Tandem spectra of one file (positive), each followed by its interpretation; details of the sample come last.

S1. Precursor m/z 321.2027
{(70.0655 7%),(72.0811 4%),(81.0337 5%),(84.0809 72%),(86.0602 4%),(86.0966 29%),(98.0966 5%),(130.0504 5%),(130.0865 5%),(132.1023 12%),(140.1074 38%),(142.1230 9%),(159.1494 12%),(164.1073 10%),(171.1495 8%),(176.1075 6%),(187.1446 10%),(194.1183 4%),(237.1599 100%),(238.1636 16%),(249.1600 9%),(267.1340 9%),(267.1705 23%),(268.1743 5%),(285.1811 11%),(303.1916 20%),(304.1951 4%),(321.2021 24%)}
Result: C14H29N2O6+; most likely C14H28N2O6 as [M+H]+. No structure assigned. (p = 0.96). Observed at 0.4 min.
Candidates for C14H28N2O6 [M+H]+, with the chance of each: CCC(=O)NCCCCCNCC(=O)C(O)C(O)C(O)CO (in silico), p=20% | not listed, p=80%
Assigned peaks: m/z 70.0655 C4H8N+ | m/z 72.0811 C4H10N+ | m/z 81.0337 C5H5O+ | m/z 84.0809 C5H10N+ | m/z 86.0966 C5H12N+ | m/z 98.0966 C6H12N+ | m/z 130.0504 C5H8NO3+ loss of C9H21NO3 | m/z 130.0865 C6H12NO2+ loss of C8H17NO4 | m/z 132.1023 C6H14NO2+ loss of C8H15NO4 | m/z 140.1074 C8H14NO+ loss of C6H15NO5 | m/z 142.1230 C8H16NO+ loss of C6H13NO5 | m/z 159.1494 C8H19N2O+ loss of C6H10O5 | m/z 164.1073 C10H14NO+ loss of C4H15NO5 | m/z 171.1495 C9H19N2O+ loss of C5H10O5 | m/z 176.1075 C11H14NO+ loss of C3H15NO5 | m/z 187.1446 C9H19N2O2+ loss of C5H10O4 | m/z 237.1599 C13H21N2O2+ loss of CH8O4 | m/z 249.1600 C14H21N2O2+ loss of H8O4 | m/z 267.1705 C14H23N2O3+ loss of 3 H2O | m/z 285.1811 C14H25N2O4+ loss of 2 H2O | m/z 303.1916 C14H27N2O5+ loss of H2O | m/z 321.2021 C14H29N2O6+ (precursor)

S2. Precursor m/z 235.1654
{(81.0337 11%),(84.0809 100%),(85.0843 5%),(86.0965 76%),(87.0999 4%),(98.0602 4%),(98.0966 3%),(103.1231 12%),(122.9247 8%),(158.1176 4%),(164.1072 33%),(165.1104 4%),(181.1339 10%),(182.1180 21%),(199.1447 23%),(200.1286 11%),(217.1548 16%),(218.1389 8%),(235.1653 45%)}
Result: C10H23N2O4+; most likely C10H22N2O4 as [M+H]+. No structure assigned. Likely class: Organooxygen compounds. (p = 0.97). Observed at 0.2 min.
Candidates for C10H22N2O4 [M+H]+, with the chance of each: 1-(5-aminopentylamino)-3,4,5-trihydroxypentan-2-one, NCCCCCNCC(=O)C(O)C(O)CO, p=39% | NCCCCCNCC1OC(O)C(O)C1O (in silico), p=3% | not listed, p=58%
Assigned peaks: m/z 81.0337 C5H5O+ loss of C5H18N2O3 | m/z 84.0809 C5H10N+ loss of C5H13NO4 | m/z 86.0965 C5H12N+ loss of C5H11NO4 | m/z 103.1231 C5H15N2+ loss of C5H8O4 | m/z 164.1072 C10H14NO+ loss of H9NO3 | m/z 181.1339 C10H17N2O+ loss of 3 H2O | m/z 182.1180 C10H16NO2+ loss of 2 H2O + NH3 | m/z 199.1447 C10H19N2O2+ loss of 2 H2O | m/z 200.1286 C10H18NO3+ loss of H2O + NH3 | m/z 217.1548 C10H21N2O3+ loss of H2O | m/z 218.1389 C10H20NO4+ loss of NH3 | m/z 235.1653 C10H23N2O4+ (precursor)

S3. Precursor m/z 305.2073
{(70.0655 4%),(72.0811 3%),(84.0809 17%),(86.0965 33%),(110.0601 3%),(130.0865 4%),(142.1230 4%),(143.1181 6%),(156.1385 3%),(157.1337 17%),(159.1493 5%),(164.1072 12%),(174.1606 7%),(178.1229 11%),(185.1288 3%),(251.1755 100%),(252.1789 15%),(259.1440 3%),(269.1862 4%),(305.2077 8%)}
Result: Ion formula probably C14H29N2O5+. (p = 0.68). Observed at 0.5 min.
Assigned peaks: m/z 84.0809 C5H10N+ | m/z 86.0965 C5H12N+ | m/z 142.1230 C8H16NO+ loss of C6H13NO4 | m/z 143.1181 C7H15N2O+ loss of C7H14O4 | m/z 157.1337 C8H17N2O+ loss of C6H12O4 | m/z 159.1493 C8H19N2O+ loss of C6H10O4 | m/z 164.1072 C10H14NO+ loss of C4H15NO4 | m/z 178.1229 C11H16NO+ loss of C3H13NO4 | m/z 251.1755 C14H23N2O2+ loss of 3 H2O | m/z 305.2077 C14H29N2O5+ (precursor)

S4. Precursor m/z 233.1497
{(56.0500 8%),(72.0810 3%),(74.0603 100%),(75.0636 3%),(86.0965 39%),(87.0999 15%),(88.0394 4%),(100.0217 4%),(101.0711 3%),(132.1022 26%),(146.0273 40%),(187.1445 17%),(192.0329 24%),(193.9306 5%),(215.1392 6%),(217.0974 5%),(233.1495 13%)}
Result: C10H21N2O4+; most likely C10H20N2O4 as [M+H]+. No structure assigned. Likely class: Carboxylic acids and derivatives. (p = 0.99). Observed at 0.6 min.
Assigned peaks: m/z 56.0500 C3H6N+ loss of C7H15NO4 | m/z 74.0603 C3H8NO+ loss of C7H13NO3 | m/z 86.0965 C5H12N+ loss of C5H9NO4 | m/z 132.1022 C6H14NO2+ loss of C4H7NO2 | m/z 187.1445 C9H19N2O2+ loss of CH2O2 | m/z 215.1392 C10H19N2O3+ loss of H2O | m/z 233.1495 C10H21N2O4+ (precursor)

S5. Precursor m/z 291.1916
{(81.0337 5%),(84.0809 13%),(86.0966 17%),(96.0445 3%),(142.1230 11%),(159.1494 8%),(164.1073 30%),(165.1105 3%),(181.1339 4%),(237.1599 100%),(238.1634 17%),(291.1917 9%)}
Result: Ion formula probably C13H27N2O5+. (p = 0.51). Observed at 0.4 min.
Candidates for C13H26N2O5 [M+H]+, with the chance of each: CCC(=O)NCCCCCNCC(=O)C(O)C(O)CO (in silico), p=13% | not listed, p=87%
Assigned peaks: m/z 81.0337 C5H5O+ | m/z 84.0809 C5H10N+ | m/z 86.0966 C5H12N+ | m/z 142.1230 C8H16NO+ loss of C5H11NO4 | m/z 159.1494 C8H19N2O+ loss of C5H8O4 | m/z 164.1073 C10H14NO+ loss of C3H13NO4 | m/z 181.1339 C10H17N2O+ loss of C3H10O4 | m/z 237.1599 C13H21N2O2+ loss of 3 H2O | m/z 291.1917 C13H27N2O5+ (precursor)

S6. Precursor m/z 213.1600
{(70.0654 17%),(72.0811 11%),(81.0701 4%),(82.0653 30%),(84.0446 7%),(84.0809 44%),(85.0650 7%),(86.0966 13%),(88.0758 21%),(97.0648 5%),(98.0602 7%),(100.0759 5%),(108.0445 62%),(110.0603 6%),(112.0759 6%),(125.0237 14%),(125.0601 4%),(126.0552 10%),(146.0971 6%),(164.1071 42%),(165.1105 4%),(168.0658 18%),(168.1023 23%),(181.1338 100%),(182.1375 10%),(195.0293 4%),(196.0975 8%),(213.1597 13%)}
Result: Ion formula C11H21N2O2+; adduct and structure open. (p = 0.95). Observed at 0.9 min.
Assigned peaks: m/z 70.0654 C4H8N+ loss of C7H13NO2 | m/z 72.0811 C4H10N+ loss of C7H11NO2 | m/z 81.0701 C6H9+ loss of C5H12N2O2 | m/z 82.0653 C5H8N+ loss of C6H13NO2 | m/z 84.0446 C4H6NO+ loss of C7H15NO | m/z 84.0809 C5H10N+ loss of C6H11NO2 | m/z 85.0650 C5H9O+ loss of C6H12N2O | m/z 86.0966 C5H12N+ loss of C6H9NO2 | m/z 88.0758 C4H10NO+ loss of C7H11NO | m/z 97.0648 C6H9O+ loss of C5H12N2O | m/z 98.0602 C5H8NO+ loss of C6H13NO | m/z 100.0759 C5H10NO+ loss of C6H11NO | m/z 108.0445 C6H6NO+ loss of C5H15NO | m/z 110.0603 C6H8NO+ loss of C5H13NO | m/z 112.0759 C6H10NO+ loss of C5H11NO | m/z 125.0601 C7H9O2+ loss of C4H12N2 | m/z 126.0552 C6H8NO2+ loss of C5H13N | m/z 146.0971 C10H12N+ loss of CH9NO2 | m/z 164.1071 C10H14NO+ loss of CH7NO | m/z 168.1023 C9H14NO2+ loss of C2H7N | m/z 181.1338 C10H17N2O+ loss of CH4O | m/z 213.1597 C11H21N2O2+ (precursor)

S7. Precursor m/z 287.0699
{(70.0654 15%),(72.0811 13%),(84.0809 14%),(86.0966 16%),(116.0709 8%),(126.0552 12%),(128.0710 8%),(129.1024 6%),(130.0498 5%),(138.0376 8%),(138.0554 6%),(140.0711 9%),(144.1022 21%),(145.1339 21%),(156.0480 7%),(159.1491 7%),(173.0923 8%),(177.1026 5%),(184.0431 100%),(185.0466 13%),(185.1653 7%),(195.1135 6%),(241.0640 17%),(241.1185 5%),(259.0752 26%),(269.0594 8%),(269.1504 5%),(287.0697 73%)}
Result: Ion formula probably C11H15N2O5S+. (p = 0.74). Observed at 0.7 min.
Assigned peaks: m/z 70.0654 C4H8N+ | m/z 72.0811 C4H10N+ | m/z 84.0809 C5H10N+ | m/z 86.0966 C5H12N+ | m/z 116.0709 C5H10NO2+ loss of C6H5NO3S | m/z 126.0552 C6H8NO2+ loss of C5H7NO3S | m/z 128.0710 C6H10NO2+ loss of C5H5NO3S | m/z 130.0498 C5H8NO3+ loss of C6H7NO2S | m/z 138.0376 C7H8NS+ loss of C4H7NO5 | m/z 138.0554 C7H8NO2+ loss of C4H7NO3S | m/z 140.0711 C7H10NO2+ loss of C4H5NO3S | m/z 156.0480 C7H10NOS+ loss of C4H5NO4 | m/z 173.0923 C7H13N2O3+ loss of C4H2O2S | m/z 177.1026 C10H13N2O+ loss of CH2O4S | m/z 184.0431 C8H10NO2S+ loss of C3H5NO3 | m/z 195.1135 C10H15N2O2+ loss of CO3S | m/z 241.0640 C10H13N2O3S+ loss of CH2O2 | m/z 259.0752 C10H15N2O4S+ loss of CO | m/z 269.0594 C11H13N2O4S+ loss of H2O | m/z 287.0697 C11H15N2O5S+ (precursor)

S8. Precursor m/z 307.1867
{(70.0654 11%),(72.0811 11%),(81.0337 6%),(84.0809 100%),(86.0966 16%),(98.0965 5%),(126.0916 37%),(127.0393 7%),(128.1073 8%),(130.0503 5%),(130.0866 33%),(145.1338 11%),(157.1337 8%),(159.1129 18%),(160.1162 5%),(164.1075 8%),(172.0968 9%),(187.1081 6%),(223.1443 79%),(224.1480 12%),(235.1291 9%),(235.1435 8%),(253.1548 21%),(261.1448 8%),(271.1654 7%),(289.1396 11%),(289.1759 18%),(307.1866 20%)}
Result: C13H27N2O6+; most likely C13H26N2O6 as [M+H]+. No structure assigned. (p = 0.97). Observed at 0.3 min.
Candidates for C13H26N2O6 [M+H]+, with the chance of each: CC(=O)NCCCCCNCC(=O)C(O)C(O)C(O)CO (in silico), p=22% | not listed, p=78%
Assigned peaks: m/z 70.0654 C4H8N+ | m/z 72.0811 C4H10N+ | m/z 81.0337 C5H5O+ | m/z 84.0809 C5H10N+ | m/z 86.0966 C5H12N+ | m/z 98.0965 C6H12N+ | m/z 126.0916 C7H12NO+ loss of C6H15NO5 | m/z 127.0393 C6H7O3+ loss of C7H20N2O3 | m/z 128.1073 C7H14NO+ loss of C6H13NO5 | m/z 130.0503 C5H8NO3+ loss of C8H19NO3 | m/z 130.0866 C6H12NO2+ loss of C7H15NO4 | m/z 145.1338 C7H17N2O+ loss of C6H10O5 | m/z 157.1337 C8H17N2O+ loss of C5H10O5 | m/z 159.1129 C7H15N2O2+ loss of C6H12O4 | m/z 164.1075 C10H14NO+ loss of C3H13NO5 | m/z 172.0968 C8H14NO3+ loss of C5H13NO3 | m/z 187.1081 C8H15N2O3+ loss of C5H12O3 | m/z 223.1443 C12H19N2O2+ loss of CH8O4 | m/z 235.1291 C9H19N2O5+ loss of C4H8O | m/z 253.1548 C13H21N2O3+ loss of 3 H2O | m/z 261.1448 C11H21N2O5+ loss of C2H6O | m/z 271.1654 C13H23N2O4+ loss of 2 H2O | m/z 289.1759 C13H25N2O5+ loss of H2O | m/z 307.1866 C13H27N2O6+ (precursor)

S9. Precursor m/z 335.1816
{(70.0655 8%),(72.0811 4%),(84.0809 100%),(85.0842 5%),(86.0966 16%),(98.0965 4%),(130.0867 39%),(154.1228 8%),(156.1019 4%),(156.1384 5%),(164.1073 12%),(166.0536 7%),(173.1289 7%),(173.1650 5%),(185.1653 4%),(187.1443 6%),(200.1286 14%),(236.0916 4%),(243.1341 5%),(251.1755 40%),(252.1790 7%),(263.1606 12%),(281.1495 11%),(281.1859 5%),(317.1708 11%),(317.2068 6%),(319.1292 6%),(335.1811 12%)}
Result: Ion formula probably C14H27N2O7+. This ion alone may not settle the call. (p = 0.51). Observed at 0.5 min.
Assigned peaks: m/z 70.0655 C4H8N+ | m/z 72.0811 C4H10N+ | m/z 84.0809 C5H10N+ | m/z 86.0966 C5H12N+ | m/z 98.0965 C6H12N+ | m/z 130.0867 C6H12NO2+ | m/z 154.1228 C9H16NO+ loss of C5H11NO6 | m/z 156.1384 C9H18NO+ loss of C5H9NO6 | m/z 164.1073 C10H14NO+ loss of C4H13NO6 | m/z 173.1289 C8H17N2O2+ loss of C6H10O5 | m/z 173.1650 C9H21N2O+ loss of C5H6O6 | m/z 187.1443 C9H19N2O2+ loss of C5H8O5 | m/z 200.1286 C10H18NO3+ loss of C4H9NO4 | m/z 236.0916 C12H14NO4+ loss of C2H13NO3 | m/z 243.1341 C11H19N2O4+ loss of C3H8O3 | m/z 263.1606 C11H23N2O5+ loss of C3H4O2 | m/z 281.1495 C14H21N2O4+ loss of 3 H2O | m/z 317.1708 C14H25N2O6+ loss of H2O | m/z 335.1811 C14H27N2O7+ (precursor)

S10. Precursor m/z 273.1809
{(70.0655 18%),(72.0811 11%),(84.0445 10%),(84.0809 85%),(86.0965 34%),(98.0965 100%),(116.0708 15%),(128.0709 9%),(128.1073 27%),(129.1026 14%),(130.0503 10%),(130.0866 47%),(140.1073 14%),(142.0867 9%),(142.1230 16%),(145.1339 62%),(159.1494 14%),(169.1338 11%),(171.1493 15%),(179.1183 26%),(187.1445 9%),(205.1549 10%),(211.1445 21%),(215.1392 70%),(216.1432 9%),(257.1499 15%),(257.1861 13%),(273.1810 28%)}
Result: C13H25N2O4+; most likely C13H24N2O4 as [M+H]+. No structure assigned. (p = 0.90). Observed at 0.5 min.
Candidates for C13H24N2O4 [M+H]+, with the chance of each: CC(=O)CC(C)NCCCCC(NC(C)=O)C(=O)O, p=25% | CCCC(=O)NC(CCCCNC(=O)CC)C(=O)O (in silico), p=4% | 2-acetamido-6-(pentanoylamino)hexanoic acid, CCCCC(=O)NCCCCC(NC(C)=O)C(=O)O, p=3% | not listed, p=68%
Assigned peaks: m/z 70.0655 C4H8N+ | m/z 72.0811 C4H10N+ | m/z 84.0445 C4H6NO+ loss of C9H19NO3 | m/z 84.0809 C5H10N+ loss of C8H15NO4 | m/z 86.0965 C5H12N+ loss of C8H13NO4 | m/z 98.0965 C6H12N+ loss of C7H13NO4 | m/z 116.0708 C5H10NO2+ loss of C8H15NO2 | m/z 128.0709 C6H10NO2+ loss of C7H15NO2 | m/z 128.1073 C7H14NO+ loss of C6H11NO3 | m/z 129.1026 C6H13N2O+ loss of C7H12O3 | m/z 130.0503 C5H8NO3+ loss of C8H17NO | m/z 130.0866 C6H12NO2+ loss of C7H13NO2 | m/z 140.1073 C8H14NO+ loss of C5H11NO3 | m/z 142.0867 C7H12NO2+ loss of C6H13NO2 | m/z 142.1230 C8H16NO+ loss of C5H9NO3 | m/z 145.1339 C7H17N2O+ loss of C6H8O3 | m/z 159.1494 C8H19N2O+ loss of C5H6O3 | m/z 169.1338 C9H17N2O+ loss of C4H8O3 | m/z 171.1493 C9H19N2O+ loss of C4H6O3 | m/z 179.1183 C10H15N2O+ loss of C3H10O3 | m/z 187.1445 C9H19N2O2+ loss of C4H6O2 | m/z 205.1549 C9H21N2O3+ loss of C4H4O | m/z 211.1445 C11H19N2O2+ loss of C2H6O2 | m/z 215.1392 C10H19N2O3+ loss of C3H6O | m/z 257.1499 C12H21N2O4+ loss of CH4 | m/z 273.1810 C13H25N2O4+ (precursor)

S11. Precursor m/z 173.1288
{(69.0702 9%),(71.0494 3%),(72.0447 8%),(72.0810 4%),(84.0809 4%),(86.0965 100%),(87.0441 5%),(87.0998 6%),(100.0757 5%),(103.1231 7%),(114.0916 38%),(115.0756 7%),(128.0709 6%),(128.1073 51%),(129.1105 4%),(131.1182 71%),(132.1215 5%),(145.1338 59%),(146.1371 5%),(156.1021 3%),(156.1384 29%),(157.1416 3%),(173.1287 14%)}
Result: Ion formula C8H17N2O2+; adduct and structure open. Likely class: Carboxylic acids and derivatives. (p = 1.00). Observed at 0.6 min.
Assigned peaks: m/z 69.0702 C5H9+ loss of C3H8N2O2 | m/z 72.0447 C3H6NO+ loss of C5H11NO | m/z 72.0810 C4H10N+ loss of C4H7NO2 | m/z 84.0809 C5H10N+ loss of C3H7NO2 | m/z 86.0965 C5H12N+ loss of C3H5NO2 | m/z 87.0441 C4H7O2+ loss of C4H10N2 | m/z 100.0757 C5H10NO+ loss of C3H7NO | m/z 103.1231 C5H15N2+ loss of C3H2O2 | m/z 114.0916 C6H12NO+ loss of C2H5NO | m/z 115.0756 C6H11O2+ loss of C2H6N2 | m/z 128.0709 C6H10NO2+ loss of C2H7N | m/z 128.1073 C7H14NO+ loss of CH3NO | m/z 131.1182 C6H15N2O+ loss of C2H2O | m/z 145.1338 C7H17N2O+ loss of CO | m/z 173.1287 C8H17N2O2+ (precursor)

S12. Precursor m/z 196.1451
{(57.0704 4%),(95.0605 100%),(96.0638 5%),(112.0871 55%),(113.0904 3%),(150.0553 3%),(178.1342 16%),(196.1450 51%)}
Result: C10H18N3O+; most likely C10H17N3O as [M+H]+. No structure assigned. Likely class: Fatty Acyls. (p = 1.00). Observed at 0.7 min.
Assigned peaks: m/z 95.0605 C5H7N2+ loss of C5H11NO | m/z 112.0871 C5H10N3+ loss of C5H8O | m/z 178.1342 C10H16N3+ loss of H2O | m/z 196.1450 C10H18N3O+ (precursor)

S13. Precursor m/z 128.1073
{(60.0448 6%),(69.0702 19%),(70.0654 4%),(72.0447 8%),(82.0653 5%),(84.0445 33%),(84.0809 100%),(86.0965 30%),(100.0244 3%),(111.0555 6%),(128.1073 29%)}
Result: Ion formula C7H14NO+; adduct and structure open. (p = 0.97). Observed at 0.3 min.
Assigned peaks: m/z 60.0448 C2H6NO+ loss of C5H8 | m/z 69.0702 C5H9+ loss of C2H5NO | m/z 72.0447 C3H6NO+ loss of C4H8 | m/z 82.0653 C5H8N+ loss of C2H6O | m/z 84.0445 C4H6NO+ loss of C3H8 | m/z 84.0809 C5H10N+ loss of C2H4O | m/z 86.0965 C5H12N+ loss of C2H2O | m/z 128.1073 C7H14NO+ (precursor)

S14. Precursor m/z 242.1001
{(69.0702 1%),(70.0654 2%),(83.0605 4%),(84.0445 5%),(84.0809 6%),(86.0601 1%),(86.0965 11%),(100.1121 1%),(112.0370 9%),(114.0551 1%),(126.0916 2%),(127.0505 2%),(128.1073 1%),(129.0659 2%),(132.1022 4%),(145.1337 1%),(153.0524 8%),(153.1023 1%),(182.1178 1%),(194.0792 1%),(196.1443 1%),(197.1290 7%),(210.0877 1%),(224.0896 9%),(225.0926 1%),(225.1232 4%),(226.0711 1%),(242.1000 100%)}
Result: C9H17NNaO5+; most likely C9H17NO5 as [M+Na]+. No structure assigned. (p = 0.97). Observed at 0.6 min.
Candidates for C9H17NO5 [M+Na]+, with the chance of each: pantothenic acid, CC(C)(CO)C(O)C(=O)NCCC(=O)O, p=17% | not listed, p=83%
Assigned peaks: m/z 69.0702 C5H9+ loss of C4H8NNaO5 | m/z 70.0654 C4H8N+ loss of C5H9NaO5 | m/z 84.0445 C4H6NO+ loss of C5H11NaO4 | m/z 84.0809 C5H10N+ loss of C4H7NaO5 | m/z 86.0601 C4H8NO+ loss of C5H9NaO4 | m/z 86.0965 C5H12N+ loss of C4H5NaO5 | m/z 100.1121 C6H14N+ loss of C3H3NaO5 | m/z 112.0370 C3H7NNaO2+ loss of C6H10O3 | m/z 114.0551 C5H8NO2+ loss of C4H9NaO3 | m/z 126.0916 C7H12NO+ loss of C2H5NaO4 | m/z 128.1073 C7H14NO+ loss of C2H3NaO4 | m/z 132.1022 C6H14NO2+ loss of C3H3NaO3 | m/z 153.0524 C6H10NaO3+ loss of C3H7NO2 | m/z 194.0792 C8H13NNaO3+ loss of CH4O2 | m/z 224.0896 C9H15NNaO4+ loss of H2O | m/z 242.1000 C9H17NNaO5+ (precursor)

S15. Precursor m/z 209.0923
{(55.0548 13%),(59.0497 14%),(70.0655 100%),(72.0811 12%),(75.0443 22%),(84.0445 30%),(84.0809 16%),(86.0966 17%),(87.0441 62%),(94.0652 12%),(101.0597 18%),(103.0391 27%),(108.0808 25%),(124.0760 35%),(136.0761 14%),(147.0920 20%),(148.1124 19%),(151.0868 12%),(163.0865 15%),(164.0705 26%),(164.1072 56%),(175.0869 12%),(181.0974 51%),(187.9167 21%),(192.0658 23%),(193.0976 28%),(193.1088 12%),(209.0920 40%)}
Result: Ion formula C10H13N2O3+; adduct and structure open. (p = 0.96). Observed at 0.6 min.
Assigned peaks: m/z 55.0548 C4H7+ loss of C6H6N2O3 | m/z 59.0497 C3H7O+ loss of C7H6N2O2 | m/z 70.0655 C4H8N+ loss of C6H5NO3 | m/z 72.0811 C4H10N+ loss of C6H3NO3 | m/z 75.0443 C3H7O2+ loss of C7H6N2O | m/z 84.0445 C4H6NO+ loss of C6H7NO2 | m/z 84.0809 C5H10N+ loss of C5H3NO3 | m/z 87.0441 C4H7O2+ loss of C6H6N2O | m/z 94.0652 C6H8N+ loss of C4H5NO3 | m/z 101.0597 C5H9O2+ loss of C5H4N2O | m/z 103.0391 C4H7O3+ loss of C6H6N2 | m/z 108.0808 C7H10N+ loss of C3H3NO3 | m/z 124.0760 C7H10NO+ loss of C3H3NO2 | m/z 136.0761 C8H10NO+ loss of C2H3NO2 | m/z 147.0920 C9H11N2+ loss of CH2O3 | m/z 151.0868 C8H11N2O+ loss of C2H2O2 | m/z 163.0865 C9H11N2O+ loss of CH2O2 | m/z 164.0705 C9H10NO2+ loss of CH3NO | m/z 181.0974 C9H13N2O2+ loss of CO | m/z 192.0658 C10H10NO3+ loss of NH3 | m/z 209.0920 C10H13N2O3+ (precursor)

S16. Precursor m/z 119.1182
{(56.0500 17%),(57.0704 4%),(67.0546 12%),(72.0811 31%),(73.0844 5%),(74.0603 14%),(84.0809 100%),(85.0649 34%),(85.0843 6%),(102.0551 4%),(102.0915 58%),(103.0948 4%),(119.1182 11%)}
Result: C5H15N2O+; most likely C5H14N2O as [M+H]+. No structure assigned. (p = 0.81). Observed at 0.2 min.
Candidates for C5H14N2O [M+H]+, with the chance of each: 3-Hydroxycadaverine, NCCC(O)CCN, p=10% | 1,4-diaminopentan-3-ol, CC(N)C(O)CCN, p=4% | not listed, p=86%
Assigned peaks: m/z 56.0500 C3H6N+ loss of C2H9NO | m/z 57.0704 C4H9+ loss of CH6N2O | m/z 72.0811 C4H10N+ loss of CH5NO | m/z 74.0603 C3H8NO+ loss of C2H7N | m/z 84.0809 C5H10N+ loss of H2O + NH3 | m/z 102.0915 C5H12NO+ loss of NH3 | m/z 119.1182 C5H15N2O+ (precursor)

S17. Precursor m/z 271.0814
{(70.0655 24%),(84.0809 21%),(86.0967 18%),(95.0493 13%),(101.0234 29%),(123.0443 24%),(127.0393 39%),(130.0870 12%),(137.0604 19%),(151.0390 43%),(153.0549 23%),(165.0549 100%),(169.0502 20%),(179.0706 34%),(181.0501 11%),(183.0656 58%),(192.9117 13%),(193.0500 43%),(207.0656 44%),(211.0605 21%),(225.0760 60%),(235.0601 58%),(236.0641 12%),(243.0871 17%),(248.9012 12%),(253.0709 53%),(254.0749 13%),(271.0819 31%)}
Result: Best formula C12H14O7 as [M+H]+; not identified further. Observed at 0.9 min.
Assigned peaks: m/z 95.0493 C6H7O+ loss of C6H8O6 | m/z 101.0234 C4H5O3+ loss of C8H10O4 | m/z 123.0443 C7H7O2+ loss of C5H8O5 | m/z 127.0393 C6H7O3+ loss of C6H8O4 | m/z 137.0604 C8H9O2+ loss of C4H6O5 | m/z 151.0390 C8H7O3+ loss of C4H8O4 | m/z 153.0549 C8H9O3+ loss of C4H6O4 | m/z 165.0549 C9H9O3+ loss of C3H6O4 | m/z 169.0502 C8H9O4+ loss of C4H6O3 | m/z 179.0706 C10H11O3+ loss of C2H4O4 | m/z 181.0501 C9H9O4+ loss of C3H6O3 | m/z 183.0656 C9H11O4+ loss of C3H4O3 | m/z 193.0500 C10H9O4+ loss of C2H6O3 | m/z 207.0656 C11H11O4+ loss of CH2O2 + H2O | m/z 211.0605 C10H11O5+ loss of C2H4O2 | m/z 225.0760 C11H13O5+ loss of CH2O2 | m/z 235.0601 C12H11O5+ loss of 2 H2O | m/z 243.0871 C11H15O6+ loss of CO | m/z 253.0709 C12H13O6+ loss of H2O | m/z 271.0819 C12H15O7+ (precursor)

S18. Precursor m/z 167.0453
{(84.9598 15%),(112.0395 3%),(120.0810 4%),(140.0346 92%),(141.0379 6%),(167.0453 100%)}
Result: C7H7N2O3+; most likely C7H6N2O3 as [M+H]+. No structure assigned. Likely class: Pyridines and derivatives. (p = 0.98). Observed at 0.8 min.
Candidates for C7H6N2O3 [M+H]+, with the chance of each: 6-carbamoylpyridine-2-carboxylic acid, NC(=O)c1cccc(C(=O)O)n1, p=12% | 2-carbamoylpyridine-4-carboxylic acid, NC(=O)c1cc(C(=O)O)ccn1, p=8% | not listed, p=80%
Assigned peaks: m/z 140.0346 C6H6NO3+ loss of HCN | m/z 167.0453 C7H7N2O3+ (precursor)

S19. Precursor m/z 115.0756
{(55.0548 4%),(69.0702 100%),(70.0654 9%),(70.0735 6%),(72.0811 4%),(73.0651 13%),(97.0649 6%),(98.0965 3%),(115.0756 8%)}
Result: C6H11O2+; most likely C6H10O2 as [M+H]+. No structure assigned. Likely class: Lactones. (p = 0.99). Observed at 0.8 min.
Candidates for C6H10O2 [M+H]+, with the chance of each: Caprolactone, O=C1CCCCCO1, p=28% | 5-Hexanolide, CC1CCCC(=O)O1, p=5% | Gamma-Caprolactone, CCC1CCC(=O)O1, p=4% | not listed, p=63%
Assigned peaks: m/z 69.0702 C5H9+ loss of CH2O2 | m/z 73.0651 C4H9O+ loss of C2H2O | m/z 97.0649 C6H9O+ loss of H2O | m/z 115.0756 C6H11O2+ (precursor)

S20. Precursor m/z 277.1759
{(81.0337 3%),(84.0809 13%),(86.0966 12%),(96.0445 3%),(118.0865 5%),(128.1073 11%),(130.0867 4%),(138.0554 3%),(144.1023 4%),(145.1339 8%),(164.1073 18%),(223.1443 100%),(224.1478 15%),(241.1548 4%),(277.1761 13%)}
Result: C12H25N2O5+; most likely C12H24N2O5 as [M+H]+. No structure assigned. Likely class: Organooxygen compounds. (p = 0.98). Observed at 0.3 min.
Candidates for C12H24N2O5 [M+H]+, with the chance of each: CC(=O)NCCCCCNCC(=O)C(O)C(O)CO (in silico), p=15% | CC(=O)NCCCCCNCC1(O)OCC(O)C1O (in silico), p=5% | not listed, p=80%
Assigned peaks: m/z 84.0809 C5H10N+ loss of C7H15NO5 | m/z 86.0966 C5H12N+ loss of C7H13NO5 | m/z 118.0865 C5H12NO2+ loss of C7H13NO3 | m/z 128.1073 C7H14NO+ loss of C5H11NO4 | m/z 130.0867 C6H12NO2+ loss of C6H13NO3 | m/z 144.1023 C7H14NO2+ loss of C5H11NO3 | m/z 145.1339 C7H17N2O+ loss of C5H8O4 | m/z 164.1073 C10H14NO+ loss of C2H11NO4 | m/z 223.1443 C12H19N2O2+ loss of 3 H2O | m/z 277.1761 C12H25N2O5+ (precursor)
